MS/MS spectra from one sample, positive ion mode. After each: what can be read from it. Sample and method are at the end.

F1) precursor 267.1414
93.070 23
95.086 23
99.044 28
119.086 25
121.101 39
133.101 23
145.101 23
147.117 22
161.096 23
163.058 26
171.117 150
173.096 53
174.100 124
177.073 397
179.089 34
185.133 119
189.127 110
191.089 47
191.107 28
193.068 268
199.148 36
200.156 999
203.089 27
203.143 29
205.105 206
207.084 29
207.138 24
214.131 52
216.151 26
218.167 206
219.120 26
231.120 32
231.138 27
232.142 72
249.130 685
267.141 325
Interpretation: Ion formula C15H23O2S+; adduct and structure open. Estimated probability 0.97. Elutes at 8.0 min.
Peaks: 267.141: C15H23O2S+ precursor; 249.130: C15H21OS+ (loss of H2O); 218.167: C15H22O+•; 205.105: C13H17S+ (loss of C2H6O2); 200.156: C15H20+•; 193.068: C11H13OS+ (loss of C4H10O); 191.089: C12H15S+ (loss of C3H8O2); 189.127: C13H17O+ (loss of C2H6OS); 185.133: C14H17+ (loss of CH6O2S); 177.073: C11H13S+ (loss of C4H10O2); 173.096: C12H13O+ (loss of C3H10OS); 171.117: C13H15+ (loss of C2H8O2S)

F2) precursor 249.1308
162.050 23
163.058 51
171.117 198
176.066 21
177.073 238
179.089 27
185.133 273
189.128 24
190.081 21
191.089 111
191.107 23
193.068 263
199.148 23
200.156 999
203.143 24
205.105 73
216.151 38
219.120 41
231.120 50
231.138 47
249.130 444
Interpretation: Tentative composition C15H21OS+. Estimated probability 0.89. Elutes at 7.9 min.
Peaks: 249.130: C15H21OS+ precursor; 231.120: C15H19S+ (loss of H2O); 219.120: C14H19S+ (loss of CH2O); 205.105: C13H17S+ (loss of C2H4O); 200.156: C15H20+•; 193.068: C11H13OS+ (loss of C4H8); 191.089: C12H15S+ (loss of C3H6O); 185.133: C14H17+ (loss of CH4OS); 177.073: C11H13S+ (loss of C4H8O); 171.117: C13H15+ (loss of C2H6OS); 163.058: C10H11S+ (loss of C5H10O)

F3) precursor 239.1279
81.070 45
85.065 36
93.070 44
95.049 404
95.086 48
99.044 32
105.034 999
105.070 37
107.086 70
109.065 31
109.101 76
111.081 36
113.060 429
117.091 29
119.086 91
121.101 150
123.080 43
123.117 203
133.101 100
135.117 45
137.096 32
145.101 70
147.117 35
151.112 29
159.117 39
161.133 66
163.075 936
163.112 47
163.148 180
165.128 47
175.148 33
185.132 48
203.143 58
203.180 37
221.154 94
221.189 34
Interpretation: Likely formula C13H18O4 ([M+H]+, ion C13H19O4+). Class: Benzene and substituted derivatives. Estimated probability 0.98. Elutes at 7.8 min.
Peaks: 165.128: C11H17O+ (loss of C2H2O3); 163.112: C11H15O+ (loss of C2H4O3); 163.075: C10H11O2+ (loss of C3H8O2); 161.133: C12H17+ (loss of CH2O4); 145.101: C11H13+ (loss of C2H6O4); 135.117: C10H15+; 123.117: C9H15+; 119.086: C9H11+; 113.060: C6H9O2+; 109.101: C8H13+; 107.086: C8H11+; 105.034: C7H5O+; 95.086: C7H11+; 95.049: C6H7O+; 93.070: C7H9+; 81.070: C6H9+

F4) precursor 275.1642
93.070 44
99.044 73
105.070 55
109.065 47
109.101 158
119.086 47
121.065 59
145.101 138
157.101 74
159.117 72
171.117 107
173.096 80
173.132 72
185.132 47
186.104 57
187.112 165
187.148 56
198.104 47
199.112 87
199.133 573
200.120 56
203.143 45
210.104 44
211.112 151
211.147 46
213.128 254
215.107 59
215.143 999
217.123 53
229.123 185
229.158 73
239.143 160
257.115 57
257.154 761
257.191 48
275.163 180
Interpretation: Ion formula C17H23O3+; adduct and structure open. Estimated probability 1.00. Elutes at 7.8 min.
Peaks: 275.163: C17H23O3+ precursor; 257.154: C17H21O2+ (loss of H2O); 239.143: C17H19O+ (loss of 2 H2O); 229.158: C16H21O+ (loss of CH2O2); 229.123: C15H17O2+ (loss of C2H6O); 217.123: C14H17O2+ (loss of C3H6O); 215.143: C15H19O+ (loss of C2H4O2); 215.107: C14H15O2+ (loss of C3H8O); 213.128: C15H17O+ (loss of C2H6O2); 211.147: C16H19+ (loss of CH2O2 + H2O); 211.112: C15H15O+ (loss of C2H8O2); 203.143: C14H19O+ (loss of C3H4O2); 199.133: C11H19O3+ (loss of C6H4); 199.112: C14H15O+ (loss of C3H8O2); 187.148: C14H19+ (loss of C3H4O3); 187.112: C13H15O+ (loss of C4H8O2); 185.132: C14H17+ (loss of C3H6O3); 173.132: C13H17+; 173.096: C12H13O+; 171.117: C13H15+; 159.117: C12H15+; 157.101: C12H13+; 145.101: C11H13+; 121.065: C8H9O+; 119.086: C9H11+; 109.101: C8H13+; 109.065: C7H9O+; 105.070: C8H9+; 99.044: C5H7O2+; 93.070: C7H9+

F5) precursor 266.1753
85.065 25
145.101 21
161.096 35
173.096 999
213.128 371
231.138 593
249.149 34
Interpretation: Ion formula C15H24NO3+; adduct and structure open. Estimated probability 1.00. Elutes at 8.0 min.
Peaks: 231.138: C15H19O2+ (loss of H2O + NH3); 213.128: C15H17O+ (loss of 2 H2O + NH3); 173.096: C12H13O+ (loss of C3H11NO2)

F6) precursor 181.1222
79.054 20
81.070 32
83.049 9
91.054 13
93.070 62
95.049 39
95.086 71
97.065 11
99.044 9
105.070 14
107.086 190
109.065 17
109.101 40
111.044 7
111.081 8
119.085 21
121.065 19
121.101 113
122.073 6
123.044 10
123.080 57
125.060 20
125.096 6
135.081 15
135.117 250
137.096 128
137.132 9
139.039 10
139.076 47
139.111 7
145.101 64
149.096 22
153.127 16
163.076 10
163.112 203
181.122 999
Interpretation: [M+H]+ of Dihydroactinidiolide (C11H16O2); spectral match. C12(C)CCCC(C)(C)C1=CC(=O)O2. Belongs to Organoheterocyclic compounds / Benzofurans. Elutes at 8.0 min.
Peaks: 181.122: C11H17O2+ precursor; 163.112: C11H15O+ (loss of H2O); 153.127: C10H17O+ (loss of CO); 145.101: C11H13+ (loss of 2 H2O); 139.076: C8H11O2+ (loss of C3H6); 137.132: C10H17+ (loss of CO2); 135.117: C10H15+ (loss of CH2O2); 125.060: C7H9O2+ (loss of C4H8); 121.065: C8H9O+ (loss of C3H8O); 119.085: C9H11+ (loss of C2H6O2); 111.044: C6H7O2+ (loss of C5H10); 109.101: C8H13+ (loss of C3H4O2); 107.086: C8H11+ (loss of C3H6O2); 105.070: C8H9+ (loss of C3H8O2); 97.065: C6H9O+ (loss of C5H8O); 95.086: C7H11+ (loss of C4H6O2); 93.070: C7H9+ (loss of C4H8O2); 91.054: C7H7+ (loss of C4H10O2); 81.070: C6H9+; 79.054: C6H7+

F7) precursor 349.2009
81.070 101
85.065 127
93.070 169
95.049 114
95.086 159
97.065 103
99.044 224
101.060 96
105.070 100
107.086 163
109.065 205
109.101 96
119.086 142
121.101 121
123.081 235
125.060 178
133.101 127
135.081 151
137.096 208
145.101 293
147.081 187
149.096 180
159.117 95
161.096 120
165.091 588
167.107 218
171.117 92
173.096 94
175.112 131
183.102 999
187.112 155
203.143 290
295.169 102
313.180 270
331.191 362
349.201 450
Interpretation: Ion formula C20H29O5+; adduct and structure open. Estimated probability 0.99. Elutes at 8.0 min.
Peaks: 349.201: C20H29O5+ precursor; 331.191: C20H27O4+ (loss of H2O); 313.180: C20H25O3+ (loss of 2 H2O); 295.169: C20H23O2+ (loss of 3 H2O); 203.143: C14H19O+; 187.112: C13H15O+; 183.102: C10H15O3+; 175.112: C12H15O+; 173.096: C12H13O+; 171.117: C13H15+; 167.107: C10H15O2+; 165.091: C10H13O2+; 161.096: C11H13O+; 159.117: C12H15+; 149.096: C10H13O+; 147.081: C10H11O+; 145.101: C11H13+; 137.096: C9H13O+; 135.081: C9H11O+; 125.060: C7H9O2+; 119.086: C9H11+; 109.101: C8H13+; 109.065: C7H9O+; 107.086: C8H11+; 105.070: C8H9+; 101.060: C5H9O2+; 99.044: C5H7O2+; 97.065: C6H9O+; 95.086: C7H11+; 95.049: C6H7O+; 93.070: C7H9+; 85.065: C5H9O+; 81.070: C6H9+

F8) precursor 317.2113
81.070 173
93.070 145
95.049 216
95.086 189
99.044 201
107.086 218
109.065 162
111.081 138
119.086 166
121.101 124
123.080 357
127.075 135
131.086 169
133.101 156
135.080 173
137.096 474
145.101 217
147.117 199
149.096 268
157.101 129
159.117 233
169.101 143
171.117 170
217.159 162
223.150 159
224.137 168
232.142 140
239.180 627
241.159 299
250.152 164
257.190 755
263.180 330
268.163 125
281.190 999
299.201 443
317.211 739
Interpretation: Likely formula C20H28O3 ([M+H]+, ion C20H29O3+). Estimated probability 0.78. Elutes at 7.8 min.
Peaks: 317.211: C20H29O3+ precursor; 299.201: C20H27O2+ (loss of H2O); 281.190: C20H25O+ (loss of 2 H2O); 263.180: C20H23+ (loss of 3 H2O); 257.190: C18H25O+ (loss of C2H4O2); 241.159: C17H21O+ (loss of C3H8O2); 239.180: C18H23+ (loss of C2H6O3); 217.159: C15H21O+; 171.117: C13H15+; 169.101: C13H13+; 159.117: C12H15+; 157.101: C12H13+; 149.096: C10H13O+; 147.117: C11H15+; 145.101: C11H13+; 137.096: C9H13O+; 135.080: C9H11O+; 131.086: C10H11+; 127.075: C7H11O2+; 119.086: C9H11+; 111.081: C7H11O+; 109.065: C7H9O+; 107.086: C8H11+; 99.044: C5H7O2+; 95.086: C7H11+; 95.049: C6H7O+; 93.070: C7H9+; 81.070: C6H9+

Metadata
Source given for the study: environmental samples
Mass spectrometer: Q Exactive
Study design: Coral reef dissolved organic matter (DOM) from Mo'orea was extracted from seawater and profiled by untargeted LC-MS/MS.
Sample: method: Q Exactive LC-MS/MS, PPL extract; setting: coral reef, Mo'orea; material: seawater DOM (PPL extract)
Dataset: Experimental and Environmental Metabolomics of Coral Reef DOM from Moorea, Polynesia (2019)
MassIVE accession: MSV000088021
